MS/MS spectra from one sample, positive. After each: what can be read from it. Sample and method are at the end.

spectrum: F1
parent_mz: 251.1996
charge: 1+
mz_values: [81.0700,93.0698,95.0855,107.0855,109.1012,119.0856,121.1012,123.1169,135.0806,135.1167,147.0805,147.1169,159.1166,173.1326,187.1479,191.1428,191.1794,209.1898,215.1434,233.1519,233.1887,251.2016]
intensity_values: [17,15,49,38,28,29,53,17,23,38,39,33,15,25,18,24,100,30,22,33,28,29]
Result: Composition C16H27O2+; not identified further. (p = 1.00). RT = 546 s.
Fragment ions: 81.0700 C6H9+; 93.0698 C7H9+; 95.0855 C7H11+; 107.0855 C8H11+; 109.1012 C8H13+; 119.0856 C9H11+; 121.1012 C9H13+; 123.1169 C9H15+; 135.0806 C9H11O+; 135.1167 C10H15+; 147.1169 C11H15+; 173.1326 C13H17+ loss of C3H10O2; 187.1479 C14H19+ loss of C2H8O2; 191.1428 C13H19O+ loss of C3H8O; 191.1794 C14H23+ loss of C2H4O2; 209.1898 C14H25O+ loss of C2H2O; 233.1887 C16H25O+ loss of H2O; 251.2016 C16H27O2+ (precursor)

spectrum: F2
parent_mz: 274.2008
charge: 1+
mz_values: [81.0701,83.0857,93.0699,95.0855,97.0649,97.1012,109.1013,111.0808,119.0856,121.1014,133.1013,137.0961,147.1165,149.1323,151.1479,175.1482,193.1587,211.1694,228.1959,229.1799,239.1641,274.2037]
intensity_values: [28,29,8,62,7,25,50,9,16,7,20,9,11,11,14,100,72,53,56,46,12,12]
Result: Composition C14H28NO4+; not identified further. (p = 1.00). RT = 546 s.
Fragment ions: 81.0701 C6H9+; 83.0857 C6H11+; 93.0699 C7H9+; 95.0855 C7H11+; 97.0649 C6H9O+; 97.1012 C7H13+; 109.1013 C8H13+; 111.0808 C7H11O+; 119.0856 C9H11+; 121.1014 C9H13+; 133.1013 C10H13+; 137.0961 C9H13O+; 147.1165 C11H15+; 149.1323 C11H17+; 151.1479 C11H19+; 175.1482 C13H19+ loss of CH9NO4; 193.1587 C13H21O+ loss of CH7NO3; 211.1694 C13H23O2+ loss of CH5NO2; 228.1959 C13H26NO2+ loss of CH2O2; 229.1799 C13H25O3+ loss of CH3NO; 239.1641 C14H23O3+ loss of H2O + NH3; 274.2037 C14H28NO4+ (precursor)

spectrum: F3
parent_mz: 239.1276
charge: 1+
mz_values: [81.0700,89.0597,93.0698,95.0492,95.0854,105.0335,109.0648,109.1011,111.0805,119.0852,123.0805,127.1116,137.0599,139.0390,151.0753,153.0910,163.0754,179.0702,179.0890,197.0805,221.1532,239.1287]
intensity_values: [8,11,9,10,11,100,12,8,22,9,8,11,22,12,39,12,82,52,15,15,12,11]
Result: Likely formula C13H18O4 ([M+H]+, ion C13H19O4+). (p = 0.92). RT = 547 s.
Fragment ions: 81.0700 C6H9+; 89.0597 C4H9O2+; 93.0698 C7H9+; 95.0492 C6H7O+; 95.0854 C7H11+; 105.0335 C7H5O+; 109.0648 C7H9O+; 109.1011 C8H13+; 111.0805 C7H11O+; 119.0852 C9H11+; 123.0805 C8H11O+; 127.1116 C8H15O+; 137.0599 C8H9O2+; 139.0390 C7H7O3+; 151.0753 C9H11O2+ loss of C4H8O2; 153.0910 C9H13O2+ loss of C4H6O2; 163.0754 C10H11O2+ loss of C3H8O2; 179.0702 C10H11O3+ loss of C3H8O; 197.0805 C10H13O4+ loss of C3H6; 239.1287 C13H19O4+ (precursor)

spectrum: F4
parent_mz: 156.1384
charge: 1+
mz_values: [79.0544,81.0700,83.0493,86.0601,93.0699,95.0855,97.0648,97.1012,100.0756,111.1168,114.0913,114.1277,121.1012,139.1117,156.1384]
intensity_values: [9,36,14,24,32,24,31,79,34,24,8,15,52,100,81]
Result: Composition C9H18NO+; not identified further. (p = 0.99). RT = 550 s.
Fragment ions: 79.0544 C6H7+ loss of C3H11NO; 81.0700 C6H9+ loss of C3H9NO; 83.0493 C5H7O+ loss of C4H11N; 86.0601 C4H8NO+ loss of C5H10; 93.0699 C7H9+ loss of C2H9NO; 95.0855 C7H11+ loss of C2H7NO; 97.0648 C6H9O+ loss of C3H9N; 97.1012 C7H13+ loss of C2H5NO; 100.0756 C5H10NO+ loss of C4H8; 111.1168 C8H15+ loss of CH3NO; 114.0913 C6H12NO+ loss of C3H6; 114.1277 C7H16N+ loss of C2H2O; 121.1012 C9H13+ loss of H2O + NH3; 139.1117 C9H15O+ loss of NH3; 156.1384 C9H18NO+ (precursor)

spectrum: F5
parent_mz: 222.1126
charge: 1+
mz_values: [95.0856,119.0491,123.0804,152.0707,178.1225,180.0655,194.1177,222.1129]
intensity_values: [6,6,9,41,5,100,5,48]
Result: Likely formula C12H15NO3 ([M+H]+, ion C12H16NO3+). (p = 0.70). RT = 553 s.
Fragment ions: 95.0856 C7H11+; 119.0491 C8H7O+; 123.0804 C8H11O+ loss of C4H5NO2; 152.0707 C8H10NO2+ loss of C4H6O; 178.1225 C11H16NO+ loss of CO2; 180.0655 C9H10NO3+ loss of C3H6; 194.1177 C11H16NO2+ loss of CO; 222.1129 C12H16NO3+ (precursor)

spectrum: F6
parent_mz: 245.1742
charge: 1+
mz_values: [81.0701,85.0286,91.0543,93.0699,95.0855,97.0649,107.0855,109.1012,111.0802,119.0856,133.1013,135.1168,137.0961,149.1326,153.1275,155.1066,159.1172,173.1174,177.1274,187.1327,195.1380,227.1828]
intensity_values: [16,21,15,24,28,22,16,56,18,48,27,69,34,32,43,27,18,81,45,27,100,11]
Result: Likely formula C13H24O4 ([M+H]+, ion C13H25O4+). (p = 0.91). RT = 554 s.
Fragment ions: 81.0701 C6H9+; 85.0286 C4H5O2+; 91.0543 C7H7+; 93.0699 C7H9+; 95.0855 C7H11+; 97.0649 C6H9O+; 107.0855 C8H11+; 109.1012 C8H13+; 111.0802 C7H11O+; 119.0856 C9H11+; 133.1013 C10H13+; 135.1168 C10H15+; 149.1326 C11H17+ loss of C2H8O4; 153.1275 C10H17O+ loss of C3H8O3; 155.1066 C9H15O2+ loss of C4H10O2; 159.1172 C12H15+ loss of CH10O4; 173.1174 C9H17O3+ loss of C4H8O; 177.1274 C12H17O+ loss of CH8O3; 187.1327 C10H19O3+ loss of C3H6O; 195.1380 C12H19O2+ loss of CH6O2

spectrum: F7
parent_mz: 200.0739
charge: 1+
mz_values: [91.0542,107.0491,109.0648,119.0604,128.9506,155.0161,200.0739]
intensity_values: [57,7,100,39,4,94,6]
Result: Composition C9H14NO2S+; not identified further. Class: Benzene and substituted derivatives. (p = 1.00). RT = 558 s.
Fragment ions: 91.0542 C7H7+; 107.0491 C7H7O+ loss of C2H7NOS; 109.0648 C7H9O+ loss of C2H5NOS; 155.0161 C7H7O2S+ loss of C2H7N; 200.0739 C9H14NO2S+ (precursor)

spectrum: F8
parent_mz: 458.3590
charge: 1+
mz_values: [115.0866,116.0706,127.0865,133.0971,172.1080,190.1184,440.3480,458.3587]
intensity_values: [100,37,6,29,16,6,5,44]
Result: Likely formula C24H47N3O5 ([M+H]+, ion C24H48N3O5+). Class: Carboxylic acids and derivatives. (p = 1.00). RT = 558 s.
Fragment ions: 115.0866 C5H11N2O+; 116.0706 C5H10NO2+; 127.0865 C6H11N2O+; 133.0971 C5H13N2O2+; 172.1080 C7H14N3O2+; 190.1184 C7H16N3O3+; 440.3480 C24H46N3O4+ loss of H2O; 458.3587 C24H48N3O5+ (precursor)
Candidates for C24H47N3O5 [M+H]+, with the chance of each: 0.22 CCCCCCCCCCCCCCC(O)CC(=O)NCC(=O)NC(CCCN)C(=O)O (in silico); 0.78 not listed

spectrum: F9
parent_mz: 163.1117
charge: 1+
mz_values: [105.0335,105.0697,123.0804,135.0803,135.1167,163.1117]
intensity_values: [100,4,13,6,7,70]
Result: Composition C11H15O+; not identified further. (p = 1.00). RT = 560 s.
Fragment ions: 105.0335 C7H5O+ loss of C4H10; 105.0697 C8H9+ loss of C3H6O; 123.0804 C8H11O+ loss of C3H4; 135.0803 C9H11O+ loss of C2H4; 135.1167 C10H15+ loss of CO; 163.1117 C11H15O+ (precursor)

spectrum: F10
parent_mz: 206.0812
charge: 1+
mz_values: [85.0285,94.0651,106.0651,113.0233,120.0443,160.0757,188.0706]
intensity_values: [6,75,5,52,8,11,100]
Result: Likely formula C11H11NO3 ([M+H]+, ion C11H12NO3+). Class: Benzene and substituted derivatives. (p = 0.99). RT = 561 s.
Fragment ions: 85.0285 C4H5O2+; 94.0651 C6H8N+; 106.0651 C7H8N+; 113.0233 C5H5O3+ loss of C6H7N; 120.0443 C7H6NO+ loss of C4H6O2; 160.0757 C10H10NO+ loss of CH2O2; 188.0706 C11H10NO2+ loss of H2O

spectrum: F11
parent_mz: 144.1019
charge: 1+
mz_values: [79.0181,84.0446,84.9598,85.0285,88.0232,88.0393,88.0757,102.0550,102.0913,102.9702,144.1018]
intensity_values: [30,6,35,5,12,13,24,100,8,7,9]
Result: Composition C7H14NO2+; not identified further. (p = 0.97). RT = 561 s.
Fragment ions: 79.0181 C5H3O+ loss of C2H11NO; 84.0446 C4H6NO+ loss of C3H8O; 85.0285 C4H5O2+ loss of C3H9N; 88.0393 C3H6NO2+ loss of C4H8; 88.0757 C4H10NO+ loss of C3H4O; 102.0550 C4H8NO2+ loss of C3H6; 102.0913 C5H12NO+ loss of C2H2O; 144.1018 C7H14NO2+ (precursor)

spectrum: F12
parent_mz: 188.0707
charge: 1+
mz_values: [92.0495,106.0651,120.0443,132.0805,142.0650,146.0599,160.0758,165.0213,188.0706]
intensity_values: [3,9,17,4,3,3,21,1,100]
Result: Composition C11H10NO2+; not identified further. (p = 1.00). RT = 561 s.
Fragment ions: 92.0495 C6H6N+ loss of C5H4O2; 106.0651 C7H8N+ loss of C4H2O2; 120.0443 C7H6NO+ loss of C4H4O; 132.0805 C9H10N+ loss of C2O2; 142.0650 C10H8N+ loss of CH2O2; 146.0599 C9H8NO+ loss of C2H2O; 160.0758 C10H10NO+ loss of CO; 188.0706 C11H10NO2+ (precursor)

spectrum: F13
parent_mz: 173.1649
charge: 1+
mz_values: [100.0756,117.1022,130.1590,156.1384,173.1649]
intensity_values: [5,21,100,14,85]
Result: Composition C9H21N2O+; not identified further. Class: Organic carbonic acids and derivatives. (p = 1.00). RT = 565 s.
Fragment ions: 100.0756 C5H10NO+ loss of C4H11N; 117.1022 C5H13N2O+ loss of C4H8; 130.1590 C8H20N+ loss of HNCO; 156.1384 C9H18NO+ loss of NH3; 173.1649 C9H21N2O+ (precursor)

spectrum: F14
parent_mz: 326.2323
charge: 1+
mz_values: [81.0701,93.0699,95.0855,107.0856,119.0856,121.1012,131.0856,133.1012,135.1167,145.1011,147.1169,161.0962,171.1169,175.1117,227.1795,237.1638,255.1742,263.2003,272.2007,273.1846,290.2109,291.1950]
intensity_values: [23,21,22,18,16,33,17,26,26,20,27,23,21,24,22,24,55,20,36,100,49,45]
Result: Composition C18H32NO4+; not identified further. (p = 0.99). RT = 565 s.
Fragment ions: 81.0701 C6H9+; 93.0699 C7H9+; 95.0855 C7H11+; 107.0856 C8H11+; 119.0856 C9H11+; 121.1012 C9H13+; 131.0856 C10H11+; 133.1012 C10H13+; 135.1167 C10H15+; 145.1011 C11H13+; 147.1169 C11H15+; 161.0962 C11H13O+; 171.1169 C13H15+; 175.1117 C12H15O+; 227.1795 C17H23+ loss of CH9NO4; 237.1638 C18H21+ loss of H11NO4; 255.1742 C18H23O+ loss of H9NO3; 263.2003 C17H27O2+ loss of CH5NO2; 272.2007 C18H26NO+ loss of 3 H2O; 273.1846 C18H25O2+ loss of 2 H2O + NH3; 290.2109 C18H28NO2+ loss of 2 H2O; 291.1950 C18H27O3+ loss of H2O + NH3

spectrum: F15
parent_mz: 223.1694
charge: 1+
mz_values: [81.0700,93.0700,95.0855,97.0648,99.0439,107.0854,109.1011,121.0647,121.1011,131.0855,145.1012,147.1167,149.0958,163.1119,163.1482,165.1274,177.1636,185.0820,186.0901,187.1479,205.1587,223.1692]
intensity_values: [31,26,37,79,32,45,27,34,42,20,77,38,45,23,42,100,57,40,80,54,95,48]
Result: Composition C14H23O2+; not identified further. (p = 1.00). RT = 567 s.
Fragment ions: 81.0700 C6H9+; 93.0700 C7H9+; 95.0855 C7H11+; 97.0648 C6H9O+; 99.0439 C5H7O2+; 107.0854 C8H11+; 109.1011 C8H13+; 121.0647 C8H9O+; 121.1011 C9H13+; 145.1012 C11H13+ loss of C3H10O2; 147.1167 C11H15+ loss of C3H8O2; 149.0958 C10H13O+ loss of C4H10O; 163.1119 C11H15O+ loss of C3H8O; 163.1482 C12H19+ loss of C2H4O2; 165.1274 C11H17O+ loss of C3H6O; 177.1636 C13H21+ loss of CH2O2; 187.1479 C14H19+ loss of 2 H2O; 205.1587 C14H21O+ loss of H2O; 223.1692 C14H23O2+ (precursor)

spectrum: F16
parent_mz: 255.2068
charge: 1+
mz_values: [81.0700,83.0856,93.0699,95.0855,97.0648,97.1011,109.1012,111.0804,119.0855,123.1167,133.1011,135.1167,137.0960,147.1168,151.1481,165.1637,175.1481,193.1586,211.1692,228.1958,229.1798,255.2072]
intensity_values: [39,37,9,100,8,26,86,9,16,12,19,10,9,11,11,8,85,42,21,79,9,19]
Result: Composition C14H27N2O2+; not identified further. (p = 0.95). RT = 568 s.
Fragment ions: 81.0700 C6H9+; 83.0856 C6H11+; 93.0699 C7H9+; 95.0855 C7H11+; 97.0648 C6H9O+; 97.1011 C7H13+; 109.1012 C8H13+; 111.0804 C7H11O+; 119.0855 C9H11+; 123.1167 C9H15+; 133.1011 C10H13+; 135.1167 C10H15+; 137.0960 C9H13O+; 147.1168 C11H15+; 151.1481 C11H19+; 165.1637 C12H21+ loss of C2H6N2O2; 175.1481 C13H19+ loss of CH8N2O2; 193.1586 C13H21O+ loss of CH6N2O; 211.1692 C13H23O2+ loss of CH4N2; 228.1958 C13H26NO2+ loss of HCN; 255.2072 C14H27N2O2+ (precursor)

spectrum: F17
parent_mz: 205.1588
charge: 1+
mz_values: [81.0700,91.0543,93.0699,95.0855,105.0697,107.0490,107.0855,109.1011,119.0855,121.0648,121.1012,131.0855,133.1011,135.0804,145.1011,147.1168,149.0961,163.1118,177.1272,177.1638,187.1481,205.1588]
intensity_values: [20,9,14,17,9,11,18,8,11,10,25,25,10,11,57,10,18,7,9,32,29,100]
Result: Composition C14H21O+; not identified further. (p = 1.00) May be an in-source fragment of F15. RT = 569 s.
Fragment ions: 81.0700 C6H9+; 91.0543 C7H7+; 93.0699 C7H9+; 95.0855 C7H11+; 105.0697 C8H9+; 107.0490 C7H7O+ loss of C7H14; 107.0855 C8H11+ loss of C6H10O; 109.1011 C8H13+ loss of C6H8O; 119.0855 C9H11+ loss of C5H10O; 121.0648 C8H9O+ loss of C6H12; 121.1012 C9H13+ loss of C5H8O; 131.0855 C10H11+ loss of C4H10O; 133.1011 C10H13+ loss of C4H8O; 135.0804 C9H11O+ loss of C5H10; 145.1011 C11H13+ loss of C3H8O; 147.1168 C11H15+ loss of C3H6O; 149.0961 C10H13O+ loss of C4H8; 163.1118 C11H15O+ loss of C3H6; 177.1272 C12H17O+ loss of C2H4; 177.1638 C13H21+ loss of CO; 187.1481 C14H19+ loss of H2O; 205.1588 C14H21O+ (precursor)

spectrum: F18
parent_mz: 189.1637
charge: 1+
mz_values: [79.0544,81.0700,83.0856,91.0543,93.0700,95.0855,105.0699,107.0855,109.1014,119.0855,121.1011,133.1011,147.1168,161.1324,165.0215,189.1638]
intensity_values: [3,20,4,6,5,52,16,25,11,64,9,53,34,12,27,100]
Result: Composition C14H21+; not identified further. (p = 1.00). RT = 570 s.
Fragment ions: 79.0544 C6H7+; 81.0700 C6H9+; 83.0856 C6H11+; 91.0543 C7H7+ loss of C7H14; 93.0700 C7H9+ loss of C7H12; 95.0855 C7H11+ loss of C7H10; 105.0699 C8H9+ loss of C6H12; 107.0855 C8H11+ loss of C6H10; 109.1014 C8H13+ loss of C6H8; 119.0855 C9H11+ loss of C5H10; 121.1011 C9H13+ loss of C5H8; 133.1011 C10H13+ loss of C4H8; 147.1168 C11H15+ loss of C3H6; 161.1324 C12H17+ loss of C2H4; 189.1638 C14H21+ (precursor)

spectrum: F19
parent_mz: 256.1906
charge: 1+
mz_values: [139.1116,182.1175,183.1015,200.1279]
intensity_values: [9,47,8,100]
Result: Likely formula C14H25NO3 ([M+H]+, ion C14H26NO3+). (p = 0.79). RT = 572 s.
Fragment ions: 139.1116 C9H15O+; 182.1175 C10H16NO2+ loss of C4H10O; 183.1015 C10H15O3+ loss of C4H11N; 200.1279 C10H18NO3+ loss of C4H8

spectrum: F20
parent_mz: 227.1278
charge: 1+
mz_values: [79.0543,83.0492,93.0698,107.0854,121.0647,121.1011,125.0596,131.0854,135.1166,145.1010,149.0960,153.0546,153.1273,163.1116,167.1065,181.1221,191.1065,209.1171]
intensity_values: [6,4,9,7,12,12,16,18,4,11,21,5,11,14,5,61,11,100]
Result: Likely formula C12H18O4 ([M+H]+, ion C12H19O4+). (p = 0.95). RT = 572 s.
Fragment ions: 79.0543 C6H7+; 83.0492 C5H7O+; 93.0698 C7H9+; 107.0854 C8H11+; 121.0647 C8H9O+; 121.1011 C9H13+; 125.0596 C7H9O2+; 131.0854 C10H11+ loss of C2H8O4; 135.1166 C10H15+ loss of C2H4O4; 145.1010 C11H13+ loss of CH6O4; 149.0960 C10H13O+ loss of C2H6O3; 153.0546 C8H9O3+ loss of C4H10O; 153.1273 C10H17O+ loss of C2H2O3; 163.1116 C11H15O+ loss of CH2O2 + H2O; 167.1065 C10H15O2+ loss of C2H4O2; 181.1221 C11H17O2+ loss of CH2O2; 191.1065 C12H15O2+ loss of 2 H2O; 209.1171 C12H17O3+ loss of H2O
